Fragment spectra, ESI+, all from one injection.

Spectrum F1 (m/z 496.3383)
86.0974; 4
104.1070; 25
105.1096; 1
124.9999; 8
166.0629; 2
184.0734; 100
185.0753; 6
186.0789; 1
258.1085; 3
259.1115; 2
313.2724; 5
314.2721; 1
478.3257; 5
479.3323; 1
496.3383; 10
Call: Level 3: LPC 16:0 | C24H50NO7P | [M+H]+. Elutes at 6.5 min.
Peaks: m/z 104.1070 C5H14NO+ | m/z 124.9999 C2H6O4P+ | m/z 184.0734 C5H15NO4P+ | m/z 313.2724 C19H37O3+ | m/z 478.3257 C24H49NO6P+ | m/z 496.3383 precursor

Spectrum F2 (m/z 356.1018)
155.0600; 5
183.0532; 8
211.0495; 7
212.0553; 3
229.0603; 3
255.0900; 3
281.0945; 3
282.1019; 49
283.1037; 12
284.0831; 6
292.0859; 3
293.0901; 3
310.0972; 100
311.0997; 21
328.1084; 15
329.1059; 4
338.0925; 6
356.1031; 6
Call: C21H14N3O3+; most likely C21H13N3O3 as [M+H]+. No structure assigned. Confidence 0.99. Elutes at 5.9 min.
Peaks: m/z 155.0600 C10H7N2+ | m/z 183.0532 C11H7N2O+ | m/z 211.0495 C12H7N2O2+ | m/z 282.1019 C19H12N3+ | m/z 284.0831 C18H10N3O+ | m/z 310.0972 C20H12N3O+ | m/z 328.1084 C20H14N3O2+ | m/z 338.0925 C21H12N3O2+ | m/z 356.1031 precursor
Chance of each structure for C21H13N3O3 [M+H]+: Pityriacitrin B, O=C(O)c1cc2c([nH]c3ccccc32)c(C(=O)c2c[nH]c3ccccc23)n1 (0.43) | O=C(O)c1cc2c([nH]c3ccccc32)c(=O)c(-c2c[nH]c3ccccc23)n1 (0.10) | not listed (0.47)

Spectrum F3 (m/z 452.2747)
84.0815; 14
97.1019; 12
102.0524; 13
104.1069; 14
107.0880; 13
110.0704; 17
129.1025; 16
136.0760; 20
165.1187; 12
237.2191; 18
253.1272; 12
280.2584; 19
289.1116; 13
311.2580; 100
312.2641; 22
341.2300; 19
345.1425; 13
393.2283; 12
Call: [M+H]+ of LPE 16:1, C21H42NO7P (rule-based lipid annotation). Elutes at 6.1 min.
Peaks: m/z 84.0815 C5H10N+ | m/z 97.1019 C7H13+ | m/z 136.0760 C8H10NO+ | m/z 237.2191 C16H29O+ | m/z 311.2580 C19H35O3+

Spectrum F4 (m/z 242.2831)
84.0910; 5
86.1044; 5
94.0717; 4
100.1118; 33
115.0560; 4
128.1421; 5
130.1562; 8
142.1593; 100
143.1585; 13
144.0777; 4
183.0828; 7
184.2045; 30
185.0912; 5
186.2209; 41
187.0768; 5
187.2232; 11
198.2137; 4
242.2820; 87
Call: [M]+ of C16H36N: Tetrabutylammonium, CCCC[N+](CCCC)(CCCC)CCCC. Class: Organonitrogen compounds. Confidence 0.92. Elutes at 14.0 min.
Peaks: m/z 100.1118 C6H14N+ | m/z 128.1421 C8H18N+ | m/z 142.1593 C9H20N+ | m/z 184.2045 C12H26N+ | m/z 186.2209 C12H28N+ | m/z 242.2820 precursor
Chance of each structure for C16H36N [M]+: Tetrabutylammonium, CCCC[N+](CCCC)(CCCC)CCCC (0.92) | not listed (0.08)

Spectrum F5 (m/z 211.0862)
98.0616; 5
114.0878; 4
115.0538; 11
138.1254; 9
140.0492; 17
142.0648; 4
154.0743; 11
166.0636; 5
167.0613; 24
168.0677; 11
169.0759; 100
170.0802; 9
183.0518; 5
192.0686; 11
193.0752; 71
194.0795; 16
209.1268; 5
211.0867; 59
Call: Level 3: C13H10N2O | [M+H]+ | 1-acetyl beta carboline or isomer | c1cccc2c1[nH]c1c(C(C)=O)nccc12. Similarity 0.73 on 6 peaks. Elutes at 4.9 min.
Peaks: m/z 166.0636 C12H8N+ | m/z 167.0613 C11H7N2+ | m/z 169.0759 C11H9N2+ | m/z 193.0752 C13H9N2+ | m/z 211.0867 precursor

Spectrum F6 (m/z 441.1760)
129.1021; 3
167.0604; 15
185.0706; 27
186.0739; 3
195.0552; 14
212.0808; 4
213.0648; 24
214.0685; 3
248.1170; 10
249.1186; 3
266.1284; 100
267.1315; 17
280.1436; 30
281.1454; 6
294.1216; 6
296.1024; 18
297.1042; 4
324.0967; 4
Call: C22H25N4O6+; most likely C22H24N4O6 as [M+H]+. No structure assigned. Class: Carboxylic acids and derivatives. Confidence 0.97. Elutes at 5.0 min.
Peaks: m/z 167.0604 C11H7N2+ | m/z 185.0706 C11H9N2O+ | m/z 195.0552 C12H7N2O+ | m/z 212.0808 C12H10N3O+ | m/z 213.0648 C12H9N2O2+ | m/z 248.1170 C16H14N3+ | m/z 266.1284 C16H16N3O+ | m/z 280.1436 C17H18N3O+ | m/z 294.1216 C17H16N3O2+ | m/z 296.1024 C16H14N3O3+
Chance of each structure for C22H24N4O6 [M+H]+: CC(C)C(NC(=O)c1cc2c(cn1)[nH]c1ccccc12)C(=O)NC(CCC(=O)O)C(=O)O (in silico) (0.22) | not listed (0.78)

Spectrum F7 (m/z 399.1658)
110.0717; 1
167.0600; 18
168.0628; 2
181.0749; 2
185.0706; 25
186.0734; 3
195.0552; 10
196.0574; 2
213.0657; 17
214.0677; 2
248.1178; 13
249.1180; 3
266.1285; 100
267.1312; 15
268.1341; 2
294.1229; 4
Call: C20H23N4O5+; most likely C20H22N4O5 as [M+H]+. No structure assigned. Confidence 0.99. Elutes at 4.9 min.
Peaks: m/z 167.0600 C11H7N2+ | m/z 185.0706 C11H9N2O+ | m/z 195.0552 C12H7N2O+ | m/z 213.0657 C12H9N2O2+ | m/z 248.1178 C16H14N3+ | m/z 266.1285 C16H16N3O+
Chance of each structure for C20H22N4O5 [M+H]+: CC(C)C(NC(=O)c1cc2c(cn1)[nH]c1ccccc12)C(=O)NC(CO)C(=O)O (in silico) (0.20) | not listed (0.80)

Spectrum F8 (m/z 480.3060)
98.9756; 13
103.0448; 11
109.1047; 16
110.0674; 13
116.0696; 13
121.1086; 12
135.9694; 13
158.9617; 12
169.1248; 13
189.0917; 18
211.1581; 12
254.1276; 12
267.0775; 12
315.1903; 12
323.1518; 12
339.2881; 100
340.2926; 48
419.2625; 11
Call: Level 3: LPE 18:1 | C23H46NO7P | [M+H]+. Elutes at 6.7 min.
Peaks: m/z 116.0696 C5H10NO2+ | m/z 189.0917 C12H13O2+ | m/z 315.1903 C13H32O6P+ | m/z 339.2881 C21H39O3+

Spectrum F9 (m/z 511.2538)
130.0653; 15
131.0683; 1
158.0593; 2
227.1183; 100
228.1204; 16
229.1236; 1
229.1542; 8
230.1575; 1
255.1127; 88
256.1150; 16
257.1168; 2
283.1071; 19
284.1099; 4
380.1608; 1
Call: C27H35N4O6+; most likely C27H34N4O6 as [M+H]+. No structure assigned. Confidence 0.96. Elutes at 4.4 min.
Peaks: m/z 130.0653 C9H8N+ | m/z 227.1183 C14H15N2O+ | m/z 229.1542 C11H21N2O3+ | m/z 255.1127 C15H15N2O2+ | m/z 283.1071 C16H15N2O3+

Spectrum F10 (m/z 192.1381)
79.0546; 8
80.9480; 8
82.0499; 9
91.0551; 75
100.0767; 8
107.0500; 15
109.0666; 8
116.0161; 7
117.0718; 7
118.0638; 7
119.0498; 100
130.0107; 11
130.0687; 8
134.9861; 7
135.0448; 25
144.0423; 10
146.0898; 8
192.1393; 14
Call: Ion formula C12H18NO+; adduct and structure open. Class: Benzene and substituted derivatives. Confidence 0.99. Elutes at 5.3 min.
Peaks: m/z 79.0546 C6H7+ | m/z 91.0551 C7H7+ | m/z 100.0767 C5H10NO+ | m/z 107.0500 C7H7O+ | m/z 109.0666 C7H9O+ | m/z 118.0638 C8H8N+ | m/z 119.0498 C8H7O+ | m/z 192.1393 precursor

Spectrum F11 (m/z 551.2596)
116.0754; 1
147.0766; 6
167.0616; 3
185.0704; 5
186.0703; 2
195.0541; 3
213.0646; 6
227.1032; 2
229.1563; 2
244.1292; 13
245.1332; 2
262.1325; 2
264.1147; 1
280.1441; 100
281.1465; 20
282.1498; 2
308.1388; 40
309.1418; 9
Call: C28H35N6O6+; most likely C28H34N6O6 as [M+H]+. No structure assigned. Confidence 0.95. Elutes at 5.1 min.
Peaks: m/z 147.0766 C5H11N2O3+ | m/z 185.0704 C11H9N2O+ | m/z 213.0646 C12H9N2O2+ | m/z 244.1292 C10H18N3O4+ | m/z 280.1441 C17H18N3O+

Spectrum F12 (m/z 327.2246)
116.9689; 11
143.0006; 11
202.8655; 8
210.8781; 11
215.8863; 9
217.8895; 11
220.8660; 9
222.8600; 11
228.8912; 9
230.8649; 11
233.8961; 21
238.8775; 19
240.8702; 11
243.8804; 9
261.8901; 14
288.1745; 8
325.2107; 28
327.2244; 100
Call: Not annotated. Elutes at 13.8 min.

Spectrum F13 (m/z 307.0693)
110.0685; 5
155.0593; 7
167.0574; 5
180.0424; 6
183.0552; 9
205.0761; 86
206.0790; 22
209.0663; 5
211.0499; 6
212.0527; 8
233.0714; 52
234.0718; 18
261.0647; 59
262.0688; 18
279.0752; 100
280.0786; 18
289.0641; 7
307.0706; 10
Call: C17H11N2O4+; most likely C17H10N2O4 as [M+H]+. No structure assigned. Class: Harmala alkaloids. Confidence 0.96. Elutes at 5.2 min.
Peaks: m/z 155.0593 C10H7N2+ | m/z 183.0552 C11H7N2O+ | m/z 205.0761 C14H9N2+ | m/z 211.0499 C12H7N2O2+ | m/z 233.0714 C15H9N2O+ | m/z 261.0647 C16H9N2O2+ | m/z 279.0752 C16H11N2O3+ | m/z 307.0706 precursor
Chance of each structure for C17H10N2O4 [M+H]+: O=C(O)c1cc2c([nH]c3ccccc32)c(C(=O)c2ccco2)n1 (in silico) (0.14) | O=Cc1ccc(-c2nc(C(=O)O)cc3c2[nH]c2ccccc23)o1 (in silico) (0.03) | not listed (0.83)

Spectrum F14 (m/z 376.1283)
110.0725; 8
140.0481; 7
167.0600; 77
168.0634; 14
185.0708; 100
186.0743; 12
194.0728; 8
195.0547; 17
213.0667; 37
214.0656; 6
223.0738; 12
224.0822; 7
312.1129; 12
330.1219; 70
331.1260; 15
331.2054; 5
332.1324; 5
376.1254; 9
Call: C21H18N3O4+; most likely C21H17N3O4 as [M+H]+. No structure assigned. Confidence 0.97. Elutes at 5.2 min.
Peaks: m/z 140.0481 C10H6N+ | m/z 167.0600 C11H7N2+ | m/z 185.0708 C11H9N2O+ | m/z 195.0547 C12H7N2O+ | m/z 213.0667 C12H9N2O2+ | m/z 224.0822 C13H10N3O+ | m/z 312.1129 C20H14N3O+ | m/z 330.1219 C20H16N3O2+ | m/z 376.1254 precursor
Chance of each structure for C21H17N3O4 [M+H]+: O=C(NC(Cc1ccc(O)cc1)C(=O)O)c1cc2c(cn1)[nH]c1ccccc12 (0.17) | O=C(NC(Cc1ccc(O)cc1)C(=O)O)c1nccc2c1[nH]c1ccccc12 (in silico) (0.16) | not listed (0.67)

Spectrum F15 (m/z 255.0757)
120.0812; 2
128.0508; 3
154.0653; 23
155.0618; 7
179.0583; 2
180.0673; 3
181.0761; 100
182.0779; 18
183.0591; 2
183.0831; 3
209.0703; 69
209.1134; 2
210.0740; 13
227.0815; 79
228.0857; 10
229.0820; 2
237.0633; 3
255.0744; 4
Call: Ion formula C14H11N2O3+; adduct and structure open. Confidence 1.00. Elutes at 4.7 min.
Peaks: m/z 154.0653 C11H8N+ | m/z 155.0618 C10H7N2+ | m/z 181.0761 C12H9N2+ | m/z 209.0703 C13H9N2O+ | m/z 227.0815 C13H11N2O2+ | m/z 255.0744 precursor

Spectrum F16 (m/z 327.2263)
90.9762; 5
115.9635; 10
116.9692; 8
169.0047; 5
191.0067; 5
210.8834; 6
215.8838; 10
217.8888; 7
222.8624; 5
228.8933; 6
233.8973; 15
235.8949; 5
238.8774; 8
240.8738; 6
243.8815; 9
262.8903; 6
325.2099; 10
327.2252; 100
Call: No confident match or formula. Elutes at 12.7 min.

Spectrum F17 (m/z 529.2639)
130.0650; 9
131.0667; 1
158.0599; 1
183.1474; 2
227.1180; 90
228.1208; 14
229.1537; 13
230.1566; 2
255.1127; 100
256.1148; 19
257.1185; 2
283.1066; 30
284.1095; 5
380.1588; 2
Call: Ion formula C27H37N4O7+; adduct and structure open. Another ion of the same compound would help confirm this. Confidence 0.90. Elutes at 4.4 min.
Peaks: m/z 130.0650 C9H8N+ | m/z 227.1180 C14H15N2O+ | m/z 229.1537 C11H21N2O3+ | m/z 255.1127 C15H15N2O2+

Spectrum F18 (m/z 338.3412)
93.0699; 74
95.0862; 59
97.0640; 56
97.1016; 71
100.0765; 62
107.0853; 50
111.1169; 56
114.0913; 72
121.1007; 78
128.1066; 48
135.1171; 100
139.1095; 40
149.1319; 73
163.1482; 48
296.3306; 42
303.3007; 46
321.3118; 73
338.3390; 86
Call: C22H43NO, [M+H]+: FA 22:1 amide or an isomer (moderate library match). Class: fatty acid amide. Elutes at 9.5 min.
Peaks: m/z 93.0699 C7H9+ | m/z 95.0862 C7H11+ | m/z 97.0640 C6H9O+ | m/z 97.1016 C7H13+ | m/z 100.0765 C5H10NO+ | m/z 107.0853 C8H11+ | m/z 111.1169 C8H15+ | m/z 114.0913 C6H12NO+ | m/z 121.1007 C9H13+ | m/z 128.1066 C7H14NO+ | m/z 135.1171 C10H15+ | m/z 149.1319 C11H17+ | m/z 163.1482 C12H19+ | m/z 321.3118 C22H41O+ | m/z 338.3390 precursor

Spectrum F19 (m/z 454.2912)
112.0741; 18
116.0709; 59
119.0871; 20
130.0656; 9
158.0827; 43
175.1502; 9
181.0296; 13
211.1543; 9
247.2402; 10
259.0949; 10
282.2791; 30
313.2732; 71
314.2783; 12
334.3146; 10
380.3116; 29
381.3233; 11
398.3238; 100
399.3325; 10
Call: Level 3: LPE 16:0 | C21H44NO7P | [M+H]+. Elutes at 6.5 min.
Peaks: m/z 112.0741 C6H10NO+ | m/z 116.0709 C5H10NO2+ | m/z 119.0871 C9H11+ | m/z 130.0656 C9H8N+ | m/z 158.0827 C7H12NO3+ | m/z 247.2402 C18H31+ | m/z 259.0949 C8H20O7P+ | m/z 282.2791 C18H36NO+ | m/z 313.2732 C19H37O3+

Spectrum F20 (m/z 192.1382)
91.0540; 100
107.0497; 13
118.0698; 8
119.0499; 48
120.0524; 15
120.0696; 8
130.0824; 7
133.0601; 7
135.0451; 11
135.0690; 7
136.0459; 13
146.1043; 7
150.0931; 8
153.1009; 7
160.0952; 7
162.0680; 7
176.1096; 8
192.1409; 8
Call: Ion formula C12H18NO+; adduct and structure open. Confidence 1.00. Elutes at 5.9 min.
Peaks: m/z 91.0540 C7H7+ | m/z 107.0497 C7H7O+ | m/z 119.0499 C8H7O+ | m/z 150.0931 C9H12NO+

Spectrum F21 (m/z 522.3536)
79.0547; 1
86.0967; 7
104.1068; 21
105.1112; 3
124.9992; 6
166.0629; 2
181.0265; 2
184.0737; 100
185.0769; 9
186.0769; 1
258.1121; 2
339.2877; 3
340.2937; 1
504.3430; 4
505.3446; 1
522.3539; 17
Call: [M+H]+ of LPC 18:1, C26H52NO7P (rule-based lipid annotation). The chain is known only by its carbons and double bonds. Elutes at 6.7 min.
Peaks: m/z 86.0967 C5H12N+ | m/z 104.1068 C5H14NO+ | m/z 124.9992 C2H6O4P+ | m/z 504.3430 C26H51NO6P+ | m/z 522.3539 precursor

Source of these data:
Source given for the study: environmental samples
Acquired on: maXis
Preparation in this study: C18 reversed-phase UHPLC on a Bruker maXis Impact, positive polarity LC-MS/MS.
Setting: cave
Material: bacterial isolate
Project: Cave Bacteria Metabolic Profiling
